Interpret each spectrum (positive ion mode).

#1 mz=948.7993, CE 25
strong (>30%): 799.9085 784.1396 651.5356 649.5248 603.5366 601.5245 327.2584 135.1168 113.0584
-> Composition C61H106NO6+; not identified further. Retention time: 1421 s.
Peak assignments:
- 651.5356 C43H71O4+
- 603.5366 C39H71O4+
- 601.5245 C42H67NO+•
- 135.1168 C10H15+

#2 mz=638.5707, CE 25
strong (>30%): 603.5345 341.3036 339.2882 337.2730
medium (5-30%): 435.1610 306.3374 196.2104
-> Lipid: DG 36:2 (C39H72O5, [M+NH4]+). Retention time: 1422 s.
Peak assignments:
- 603.5345 C39H71O4+ (H2O + NH3 lost)
- 337.2730 C21H37O3+

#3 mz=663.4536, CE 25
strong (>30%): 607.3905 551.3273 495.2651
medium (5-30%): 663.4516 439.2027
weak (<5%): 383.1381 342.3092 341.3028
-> [M+H]+ of Tris(2,4-di-tert-butylphenyl)phosphate (C42H63O4P); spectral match. CC(C)(C)c1ccc(OP(=O)(Oc2ccc(C(C)(C)C)cc2C(C)(C)C)Oc2ccc(C(C)(C)C)cc2C(C)(C)C)c(C(C)(C)C)c1. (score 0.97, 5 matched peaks). Retention time: 1422 s.
Peak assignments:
- 663.4516 C42H64O4P+ precursor
- 607.3905 C38H56O4P+ (C4H8 lost)
- 551.3273 C34H48O4P+
- 495.2651 C30H40O4P+
- 439.2027 C26H32O4P+

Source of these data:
Sample origin: Mus musculus
Mass spectrometer: Thermo Q Exactive Plus Orbitrap
Treatment: 24 h fasting, no NAC
Material: liver
Method: positive mode, reversed phase C18
Genotype: wild type
Sample: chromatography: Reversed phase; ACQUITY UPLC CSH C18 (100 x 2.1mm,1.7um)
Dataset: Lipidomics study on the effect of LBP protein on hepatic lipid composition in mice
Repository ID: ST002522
